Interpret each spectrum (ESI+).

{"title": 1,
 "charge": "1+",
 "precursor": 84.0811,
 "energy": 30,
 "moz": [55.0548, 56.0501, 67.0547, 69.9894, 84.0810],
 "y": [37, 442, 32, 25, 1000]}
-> Ion formula C5H10N+; adduct and structure open. It comes off at 196 s.
Ranked candidates: Prolinol, OCC1CCCN1 as [M+H-H2O]+: 0.21; piperidin-3-ol, OC1CCCNC1 as [M+H-H2O]+: 0.10; Tetrahydropyridine, C1=CNCCC1 as [M+H]+: 0.05; none of these: 0.64
Annotated peaks: 55.0548 = C4H7+ loss of CH3N; 56.0501 = C3H6N+ loss of C2H4; 67.0547 = C5H7+ loss of NH3; 84.0810 = C5H10N+ (precursor)

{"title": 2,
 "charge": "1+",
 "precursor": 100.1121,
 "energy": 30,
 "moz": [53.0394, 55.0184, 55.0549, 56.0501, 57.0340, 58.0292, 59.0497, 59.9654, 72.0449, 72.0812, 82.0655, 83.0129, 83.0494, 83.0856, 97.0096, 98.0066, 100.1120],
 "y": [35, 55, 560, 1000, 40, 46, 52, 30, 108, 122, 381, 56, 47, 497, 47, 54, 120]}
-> Likely formula C6H13N ([M+H]+, ion C6H14N+). It comes off at 193 s.
Ranked candidates for C6H13N [M+H]+: Cyclohexylamine, NC1CCCCC1: 0.44; none of these: 0.56
Annotated peaks: 55.0549 = C4H7+ loss of C2H7N; 56.0501 = C3H6N+ loss of C3H8; 72.0812 = C4H10N+ loss of C2H4; 83.0856 = C6H11+ loss of NH3; 100.1120 = C6H14N+ (precursor)

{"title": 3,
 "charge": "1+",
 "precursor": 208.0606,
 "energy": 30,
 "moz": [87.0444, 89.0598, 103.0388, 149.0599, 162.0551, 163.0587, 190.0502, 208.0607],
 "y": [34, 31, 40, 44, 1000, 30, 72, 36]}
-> Likely formula C10H9NO4 ([M+H]+, ion C10H10NO4+). It comes off at 217 s.
Annotated peaks: 103.0388 = C4H7O3+; 149.0599 = C9H9O2+ loss of CHNO2; 162.0551 = C9H8NO2+ loss of CH2O2; 190.0502 = C10H8NO3+ loss of H2O; 208.0607 = C10H10NO4+ (precursor)

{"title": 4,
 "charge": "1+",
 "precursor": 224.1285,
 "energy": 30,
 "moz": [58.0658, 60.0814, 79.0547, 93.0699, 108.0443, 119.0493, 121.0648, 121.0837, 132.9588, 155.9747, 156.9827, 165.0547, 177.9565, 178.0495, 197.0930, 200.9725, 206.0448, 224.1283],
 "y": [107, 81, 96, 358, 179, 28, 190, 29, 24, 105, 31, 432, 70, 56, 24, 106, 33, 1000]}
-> Ion formula C12H18NO3+; adduct and structure open. It comes off at 220 s.
Annotated peaks: 58.0658 = C3H8N+; 60.0814 = C3H10N+; 79.0547 = C6H7+; 93.0699 = C7H9+; 108.0443 = C6H6NO+; 119.0493 = C8H7O+; 121.0648 = C8H9O+; 165.0547 = C9H9O3+ loss of C3H9N; 224.1283 = C12H18NO3+ (precursor)

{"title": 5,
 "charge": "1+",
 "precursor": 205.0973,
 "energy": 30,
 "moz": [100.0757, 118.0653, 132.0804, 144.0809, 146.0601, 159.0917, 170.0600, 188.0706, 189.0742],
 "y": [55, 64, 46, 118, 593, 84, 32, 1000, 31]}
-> Level 2: Tryptophan | C11H12N2O2 | [M+H]+ | NC(Cc1c[nH]c2ccccc12)C(=O)O Ambiguous: O=C(O)CNCc1c[nH]c2ccccc12 fits too. Belongs to Organoheterocyclic compounds > Indoles and derivatives. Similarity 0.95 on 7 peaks. It comes off at 178 s.
Annotated peaks: 118.0653 = C8H8N+ loss of C3H5NO2; 132.0804 = C9H10N+ loss of C2H3NO2; 144.0809 = C10H10N+ loss of CH3NO2; 146.0601 = C9H8NO+ loss of C2H5NO; 159.0917 = C10H11N2+ loss of CH2O2; 170.0600 = C11H8NO+ loss of H2O + NH3; 188.0706 = C11H10NO2+ loss of NH3

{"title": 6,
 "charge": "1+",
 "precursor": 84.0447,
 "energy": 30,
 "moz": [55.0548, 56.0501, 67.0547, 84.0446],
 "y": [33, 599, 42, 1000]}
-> Ion formula C4H6NO+; adduct and structure open. May be an in-source fragment. It comes off at 216 s.
Annotated peaks: 56.0501 = C3H6N+ loss of CO; 84.0446 = C4H6NO+ (precursor)

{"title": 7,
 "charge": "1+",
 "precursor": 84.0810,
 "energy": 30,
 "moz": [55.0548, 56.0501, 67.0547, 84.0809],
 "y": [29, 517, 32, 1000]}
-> Ion formula C5H10N+; adduct and structure open. It comes off at 181 s.
Ranked candidates: Prolinol, OCC1CCCN1 as [M+H-H2O]+: 0.21; piperidin-3-ol, OC1CCCNC1 as [M+H-H2O]+: 0.10; Tetrahydropyridine, C1=CNCCC1 as [M+H]+: 0.05; none of these: 0.64
Annotated peaks: 55.0548 = C4H7+ loss of CH3N; 56.0501 = C3H6N+ loss of C2H4; 67.0547 = C5H7+ loss of NH3; 84.0809 = C5H10N+ (precursor)

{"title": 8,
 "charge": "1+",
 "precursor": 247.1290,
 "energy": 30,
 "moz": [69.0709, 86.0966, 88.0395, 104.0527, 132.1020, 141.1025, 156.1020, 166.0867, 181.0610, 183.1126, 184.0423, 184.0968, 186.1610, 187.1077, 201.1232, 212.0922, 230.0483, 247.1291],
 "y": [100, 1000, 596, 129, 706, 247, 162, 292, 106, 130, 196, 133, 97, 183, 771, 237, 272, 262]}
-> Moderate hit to aspartylleucine, CC(C)CC(NC(=O)C(N)CC(=O)O)C(=O)O; C10H18N2O5 as [M+H]+. The formula is firmer than the structure. (Organic acids and derivatives / Carboxylic acids and derivatives). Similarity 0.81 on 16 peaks. It comes off at 181 s.
Annotated peaks: 69.0709 = C5H9+; 86.0966 = C5H12N+; 88.0395 = C3H6NO2+; 132.1020 = C6H14NO2+; 141.1025 = C7H13N2O+; 156.1020 = C8H14NO2+ loss of C2H5NO3; 166.0867 = C9H12NO2+ loss of CH7NO3; 183.1126 = C9H15N2O2+ loss of CH2O2 + H2O; 184.0968 = C9H14NO3+ loss of CH5NO2; 187.1077 = C8H15N2O3+ loss of C2H4O2; 201.1232 = C9H17N2O3+ loss of CH2O2; 212.0922 = C10H14NO4+ loss of H2O + NH3; 247.1291 = C10H19N2O5+ (precursor)

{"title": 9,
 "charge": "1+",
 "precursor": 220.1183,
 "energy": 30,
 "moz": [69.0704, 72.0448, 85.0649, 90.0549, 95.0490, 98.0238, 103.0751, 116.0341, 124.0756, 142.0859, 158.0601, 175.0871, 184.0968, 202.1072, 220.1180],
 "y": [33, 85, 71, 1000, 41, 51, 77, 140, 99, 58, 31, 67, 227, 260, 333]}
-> Neutral formula C9H17NO5 ([M+H]+); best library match pantothenic acid, SMILES CC(C)(CO)C(O)C(=O)NCCC(=O)O. Regioisomers cannot be ruled out by MS2. Compound class: Organic oxygen compounds > Organooxygen compounds. It comes off at 179 s.
Annotated peaks: 69.0704 = C5H9+; 72.0448 = C3H6NO+; 85.0649 = C5H9O+; 90.0549 = C3H8NO2+; 95.0490 = C6H7O+; 98.0238 = C4H4NO2+; 103.0751 = C5H11O2+ (*C(O)C(C)(C)CO); 116.0341 = C4H6NO3+ (*C(=O)NCCC(=O)O); 124.0756 = C7H10NO+ loss of C2H8O4; 142.0859 = C7H12NO2+ loss of C2H6O3; 184.0968 = C9H14NO3+ loss of 2 H2O; 202.1072 = C9H16NO4+ loss of H2O; 220.1180 = C9H18NO5+ (precursor)

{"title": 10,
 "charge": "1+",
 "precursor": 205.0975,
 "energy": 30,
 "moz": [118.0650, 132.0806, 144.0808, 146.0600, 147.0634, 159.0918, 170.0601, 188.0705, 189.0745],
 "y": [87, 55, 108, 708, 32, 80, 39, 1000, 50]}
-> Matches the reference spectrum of Tryptophan. Formula C11H12N2O2, ion [M+H]+, structure NC(Cc1c[nH]c2ccccc12)C(=O)O. Could also be O=C(O)CNCc1c[nH]c2ccccc12. Class: Indoles and derivatives. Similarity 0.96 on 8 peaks. It comes off at 209 s.
Annotated peaks: 118.0650 = C8H8N+ loss of C3H5NO2; 132.0806 = C9H10N+ loss of C2H3NO2; 144.0808 = C10H10N+ loss of CH3NO2; 146.0600 = C9H8NO+ loss of C2H5NO; 159.0918 = C10H11N2+ loss of CH2O2; 170.0601 = C11H8NO+ loss of H2O + NH3; 188.0705 = C11H10NO2+ loss of NH3

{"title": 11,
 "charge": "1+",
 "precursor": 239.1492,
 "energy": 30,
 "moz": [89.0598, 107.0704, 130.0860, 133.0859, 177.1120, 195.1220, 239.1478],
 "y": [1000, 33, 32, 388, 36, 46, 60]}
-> Ion formula C10H23O6+; adduct and structure open. Likely class: Organooxygen compounds. It comes off at 223 s.
Annotated peaks: 89.0598 = C4H9O2+; 133.0859 = C6H13O3+; 195.1220 = C8H19O5+ loss of C2H4O; 239.1478 = C10H23O6+ (precursor)

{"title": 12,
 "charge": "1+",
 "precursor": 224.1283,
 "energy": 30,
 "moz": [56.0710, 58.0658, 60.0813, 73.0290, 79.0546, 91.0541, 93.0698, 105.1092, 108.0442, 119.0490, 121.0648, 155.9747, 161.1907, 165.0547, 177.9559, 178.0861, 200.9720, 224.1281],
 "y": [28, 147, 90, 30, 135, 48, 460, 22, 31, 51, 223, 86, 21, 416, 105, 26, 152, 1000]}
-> Ion formula C12H18NO3+; adduct and structure open. It comes off at 204 s.
Annotated peaks: 58.0658 = C3H8N+; 60.0813 = C3H10N+; 73.0290 = C3H5O2+; 79.0546 = C6H7+; 91.0541 = C7H7+; 93.0698 = C7H9+; 108.0442 = C6H6NO+; 119.0490 = C8H7O+; 121.0648 = C8H9O+; 165.0547 = C9H9O3+ loss of C3H9N; 178.0861 = C10H12NO2+ loss of C2H6O; 224.1281 = C12H18NO3+ (precursor)

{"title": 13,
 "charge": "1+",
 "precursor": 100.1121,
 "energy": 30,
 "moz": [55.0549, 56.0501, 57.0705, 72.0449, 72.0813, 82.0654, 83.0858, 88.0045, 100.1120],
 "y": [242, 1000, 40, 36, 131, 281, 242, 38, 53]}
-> Likely formula C6H13N ([M+H]+, ion C6H14N+). It comes off at 177 s.
Ranked candidates for C6H13N [M+H]+: Cyclohexylamine, NC1CCCCC1: 0.44; none of these: 0.56
Annotated peaks: 55.0549 = C4H7+ loss of C2H7N; 56.0501 = C3H6N+ loss of C3H8; 57.0705 = C4H9+ loss of C2H5N; 72.0813 = C4H10N+ loss of C2H4; 83.0858 = C6H11+ loss of NH3; 100.1120 = C6H14N+ (precursor)

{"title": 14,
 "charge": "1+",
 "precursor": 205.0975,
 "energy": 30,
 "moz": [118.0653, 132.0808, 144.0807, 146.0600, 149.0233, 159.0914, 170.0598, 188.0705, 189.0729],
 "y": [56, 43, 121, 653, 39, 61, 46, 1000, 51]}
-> Level 2: Tryptophan | C11H12N2O2 | [M+H]+ | NC(Cc1c[nH]c2ccccc12)C(=O)O Could also be O=C(O)CNCc1c[nH]c2ccccc12. Class: Organoheterocyclic compounds / Indoles and derivatives. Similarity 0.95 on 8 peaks. It comes off at 193 s.
Annotated peaks: 118.0653 = C8H8N+ loss of C3H5NO2; 132.0808 = C9H10N+ loss of C2H3NO2; 144.0807 = C10H10N+ loss of CH3NO2; 146.0600 = C9H8NO+ loss of C2H5NO; 159.0914 = C10H11N2+ loss of CH2O2; 170.0598 = C11H8NO+ loss of H2O + NH3; 188.0705 = C11H10NO2+ loss of NH3

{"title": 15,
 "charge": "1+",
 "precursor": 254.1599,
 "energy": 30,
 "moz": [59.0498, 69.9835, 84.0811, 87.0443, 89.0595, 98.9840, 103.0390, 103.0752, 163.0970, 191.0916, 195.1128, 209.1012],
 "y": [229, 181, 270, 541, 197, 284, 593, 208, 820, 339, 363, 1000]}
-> Ion formula C10H24NO6+; adduct and structure open. It comes off at 214 s.
Annotated peaks: 59.0498 = C3H7O+; 87.0443 = C4H7O2+; 89.0595 = C4H9O2+; 103.0390 = C4H7O3+; 103.0752 = C5H11O2+; 163.0970 = C7H15O4+ loss of C3H9NO2; 191.0916 = C8H15O5+ loss of C2H9NO; 209.1012 = C8H17O6+ loss of C2H7N

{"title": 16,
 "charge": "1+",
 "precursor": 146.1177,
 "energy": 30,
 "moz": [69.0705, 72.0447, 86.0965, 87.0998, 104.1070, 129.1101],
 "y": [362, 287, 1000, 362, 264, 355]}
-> Ion formula C7H16NO2+; adduct and structure open. Likely class: Carboxylic acids and derivatives. It comes off at 196 s.
Annotated peaks: 69.0705 = C5H9+ loss of C2H7NO2; 72.0447 = C3H6NO+ loss of C4H10O; 86.0965 = C5H12N+ loss of C2H4O2; 104.1070 = C5H14NO+ loss of C2H2O

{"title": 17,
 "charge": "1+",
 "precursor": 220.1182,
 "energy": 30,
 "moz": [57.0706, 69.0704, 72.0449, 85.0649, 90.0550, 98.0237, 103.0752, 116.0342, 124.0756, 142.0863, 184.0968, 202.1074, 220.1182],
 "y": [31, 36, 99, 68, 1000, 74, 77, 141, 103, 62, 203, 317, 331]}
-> C9H17NO5, seen as [M+H]+. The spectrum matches pantothenic acid, CC(C)(CO)C(O)C(=O)NCCC(=O)O (MSI level 2). Compound class: Organooxygen compounds. It comes off at 195 s.
Annotated peaks: 57.0706 = C4H9+; 69.0704 = C5H9+; 72.0449 = C3H6NO+; 85.0649 = C5H9O+; 90.0550 = C3H8NO2+; 98.0237 = C4H4NO2+; 103.0752 = C5H11O2+ (*C(O)C(C)(C)CO); 116.0342 = C4H6NO3+ (*C(=O)NCCC(=O)O); 124.0756 = C7H10NO+ loss of C2H8O4; 142.0863 = C7H12NO2+ loss of C2H6O3; 184.0968 = C9H14NO3+ loss of 2 H2O; 202.1074 = C9H16NO4+ loss of H2O; 220.1182 = C9H18NO5+ (precursor)

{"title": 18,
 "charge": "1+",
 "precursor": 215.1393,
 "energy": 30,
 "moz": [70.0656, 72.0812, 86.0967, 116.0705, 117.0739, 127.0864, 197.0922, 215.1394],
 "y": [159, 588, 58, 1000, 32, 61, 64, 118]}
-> [M+H]+ of Valylproline (C10H18N2O3); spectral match. C(N)(C(=O)N1CCCC1C(=O)O)C(C)C. Compound class: Carboxylic acids and derivatives. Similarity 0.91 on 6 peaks. It comes off at 183 s.
Annotated peaks: 70.0656 = C4H8N+ pyrrolinium (proline/pyrrolidine immonium); 72.0812 = C4H10N+ valine immonium; 86.0967 = C5H12N+; 116.0705 = C5H10NO2+ (*N1CCCC1C(=O)O); 127.0864 = C6H11N2O+ loss of C4H8O2; 215.1394 = C10H19N2O3+ (precursor)

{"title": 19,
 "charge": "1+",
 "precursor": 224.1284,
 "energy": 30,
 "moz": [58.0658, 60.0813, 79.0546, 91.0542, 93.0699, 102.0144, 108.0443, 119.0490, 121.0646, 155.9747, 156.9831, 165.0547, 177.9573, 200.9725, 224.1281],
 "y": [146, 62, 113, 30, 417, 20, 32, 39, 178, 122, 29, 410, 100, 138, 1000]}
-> Ion formula C12H18NO3+; adduct and structure open. It comes off at 188 s.
Annotated peaks: 58.0658 = C3H8N+; 60.0813 = C3H10N+; 79.0546 = C6H7+; 91.0542 = C7H7+; 93.0699 = C7H9+; 108.0443 = C6H6NO+; 119.0490 = C8H7O+; 121.0646 = C8H9O+; 165.0547 = C9H9O3+ loss of C3H9N; 224.1281 = C12H18NO3+ (precursor)

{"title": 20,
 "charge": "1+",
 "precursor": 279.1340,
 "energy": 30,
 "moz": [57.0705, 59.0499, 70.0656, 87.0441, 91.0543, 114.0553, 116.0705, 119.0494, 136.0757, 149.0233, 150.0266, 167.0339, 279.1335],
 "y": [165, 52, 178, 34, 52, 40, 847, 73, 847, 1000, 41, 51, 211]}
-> Likely formula C14H18N2O4 ([M+H]+, ion C14H19N2O4+). It comes off at 215 s.
Ranked candidates for C14H18N2O4 [M+H]+: tyrosyl-proline, NC(Cc1ccc(O)cc1)C(=O)N1CCCC1C(=O)O: 0.26; none of these: 0.74
Annotated peaks: 57.0705 = C4H9+; 59.0499 = C3H7O+; 70.0656 = C4H8N+; 91.0543 = C7H7+; 114.0553 = C5H8NO2+; 116.0705 = C5H10NO2+; 119.0494 = C8H7O+; 136.0757 = C8H10NO+; 149.0233 = C8H5O3+; 167.0339 = C8H7O4+; 279.1335 = C14H19N2O4+ (precursor)

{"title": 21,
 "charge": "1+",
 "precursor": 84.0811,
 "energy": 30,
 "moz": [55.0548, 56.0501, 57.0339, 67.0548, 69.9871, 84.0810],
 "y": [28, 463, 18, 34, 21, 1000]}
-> Ion formula C5H10N+; adduct and structure open. It comes off at 212 s.
Ranked candidates: Prolinol, OCC1CCCN1 as [M+H-H2O]+: 0.21; piperidin-3-ol, OC1CCCNC1 as [M+H-H2O]+: 0.10; Tetrahydropyridine, C1=CNCCC1 as [M+H]+: 0.05; none of these: 0.64
Annotated peaks: 55.0548 = C4H7+ loss of CH3N; 56.0501 = C3H6N+ loss of C2H4; 67.0548 = C5H7+ loss of NH3; 84.0810 = C5H10N+ (precursor)

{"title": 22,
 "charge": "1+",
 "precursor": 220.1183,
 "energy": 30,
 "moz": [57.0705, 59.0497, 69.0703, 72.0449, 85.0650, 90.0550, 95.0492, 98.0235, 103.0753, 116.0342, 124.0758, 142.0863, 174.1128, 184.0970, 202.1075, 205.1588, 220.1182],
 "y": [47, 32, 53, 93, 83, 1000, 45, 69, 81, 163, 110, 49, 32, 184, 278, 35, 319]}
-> [M+H]+, C9H17NO5, CC(C)(CO)C(O)C(=O)NCCC(=O)O, pantothenic acid [level 2]. Belongs to Organic oxygen compounds > Organooxygen compounds. It comes off at 211 s.
Annotated peaks: 57.0705 = C4H9+; 59.0497 = C3H7O+; 69.0703 = C5H9+; 72.0449 = C3H6NO+; 85.0650 = C5H9O+; 90.0550 = C3H8NO2+; 95.0492 = C6H7O+; 98.0235 = C4H4NO2+; 103.0753 = C5H11O2+ (*C(O)C(C)(C)CO); 116.0342 = C4H6NO3+ (*C(=O)NCCC(=O)O); 124.0758 = C7H10NO+ loss of C2H8O4; 142.0863 = C7H12NO2+ loss of C2H6O3; 174.1128 = C8H16NO3+ loss of CH2O2; 184.0970 = C9H14NO3+ loss of 2 H2O; 202.1075 = C9H16NO4+ loss of H2O; 220.1182 = C9H18NO5+ (precursor)

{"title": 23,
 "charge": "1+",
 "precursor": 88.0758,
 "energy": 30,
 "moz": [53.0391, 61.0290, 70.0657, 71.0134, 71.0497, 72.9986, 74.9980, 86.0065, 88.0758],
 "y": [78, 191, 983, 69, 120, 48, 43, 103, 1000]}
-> Likely formula C4H9NO ([M+H]+, ion C4H10NO+). It comes off at 207 s.
Annotated peaks: 53.0391 = C4H5+ loss of H2O + NH3; 70.0657 = C4H8N+ loss of H2O; 71.0497 = C4H7O+ loss of NH3; 88.0758 = C4H10NO+ (precursor)

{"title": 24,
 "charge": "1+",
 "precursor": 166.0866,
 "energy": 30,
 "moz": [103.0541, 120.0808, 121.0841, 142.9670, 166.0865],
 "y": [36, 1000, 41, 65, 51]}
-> Ion formula C9H12NO2+; adduct and structure open. Likely class: Carboxylic acids and derivatives. It comes off at 211 s.
Annotated peaks: 120.0808 = C8H10N+ loss of CH2O2; 166.0865 = C9H12NO2+ (precursor)

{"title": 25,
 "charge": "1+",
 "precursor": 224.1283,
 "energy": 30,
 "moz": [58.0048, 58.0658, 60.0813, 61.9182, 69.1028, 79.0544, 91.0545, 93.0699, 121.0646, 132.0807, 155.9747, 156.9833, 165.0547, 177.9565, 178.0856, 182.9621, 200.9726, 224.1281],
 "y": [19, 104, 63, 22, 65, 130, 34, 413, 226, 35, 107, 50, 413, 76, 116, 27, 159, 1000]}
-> Ion formula C12H18NO3+; adduct and structure open. It comes off at 173 s.
Annotated peaks: 58.0658 = C3H8N+; 60.0813 = C3H10N+; 79.0544 = C6H7+; 91.0545 = C7H7+; 93.0699 = C7H9+; 121.0646 = C8H9O+; 132.0807 = C9H10N+ loss of C3H8O3; 165.0547 = C9H9O3+ loss of C3H9N; 178.0856 = C10H12NO2+ loss of C2H6O; 224.1281 = C12H18NO3+ (precursor)

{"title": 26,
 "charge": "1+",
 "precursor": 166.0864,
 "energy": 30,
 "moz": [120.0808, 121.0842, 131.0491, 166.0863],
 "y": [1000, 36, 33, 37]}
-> C9H11NO2, seen as [M+H]+. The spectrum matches Phenylalanine, c1ccccc1CC(N)C(=O)O (MSI level 2). Stereochemistry is not determined. (Organic acids and derivatives > Carboxylic acids and derivatives). It comes off at 180 s.
Annotated peaks: 120.0808 = C8H10N+ loss of CH2O2; 131.0491 = C9H7O+ loss of H2O + NH3; 166.0863 = C9H12NO2+ (precursor)

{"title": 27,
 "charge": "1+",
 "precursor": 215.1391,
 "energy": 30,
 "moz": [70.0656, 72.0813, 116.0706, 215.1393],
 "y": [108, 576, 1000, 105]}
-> C10H18N2O3, seen as [M+H]+. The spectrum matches Valylproline, CC(C)C(N)C(=O)N1CCCC1C(=O)O (MSI level 2). Compound class: Carboxylic acids and derivatives. It comes off at 167 s.
Annotated peaks: 70.0656 = C4H8N+ pyrrolinium (proline/pyrrolidine immonium); 72.0813 = C4H10N+ valine immonium; 116.0706 = C5H10NO2+ (*N1CCCC1C(=O)O); 215.1393 = C10H19N2O3+ (precursor)

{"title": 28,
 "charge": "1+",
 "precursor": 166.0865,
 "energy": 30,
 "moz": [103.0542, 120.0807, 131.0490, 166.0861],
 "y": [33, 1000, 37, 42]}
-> C9H11NO2, seen as [M+H]+; assigned to Phenylalanine, NC(Cc1ccccc1)C(=O)O. Likely class: Carboxylic acids and derivatives. It comes off at 196 s.
Ranked candidates for C9H11NO2 [M+H]+: Phenylalanine, NC(Cc1ccccc1)C(=O)O: 0.93; none of these: 0.07
Annotated peaks: 120.0807 = C8H10N+ phenylalanine immonium; 166.0861 = C9H12NO2+ (precursor)

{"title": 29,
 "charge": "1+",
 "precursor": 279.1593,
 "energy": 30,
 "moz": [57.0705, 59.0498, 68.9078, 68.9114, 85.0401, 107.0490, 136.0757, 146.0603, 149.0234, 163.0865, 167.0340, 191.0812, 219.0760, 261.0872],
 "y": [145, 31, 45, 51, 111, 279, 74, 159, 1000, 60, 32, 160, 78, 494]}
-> Ion formula C16H23O4+; adduct and structure open. Likely class: Benzene and substituted derivatives. It comes off at 174 s.
Ranked candidates for C16H22O4 [M+H]+: Octyl hydrogen phthalate, CCCCCCCCOC(=O)c1ccccc1C(=O)O: 0.09; Diisobutyl phthalate, CC(C)COC(=O)c1ccccc1C(=O)OCC(C)C: 0.07; Dibutyl phthalate, CCCCOC(=O)c1ccccc1C(=O)OCCCC: 0.07; none of these: 0.77
Annotated peaks: 57.0705 = C4H9+; 107.0490 = C7H7O+; 149.0234 = C8H5O3+

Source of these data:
Instrument: Thermo Scientific Q Exactive Plus
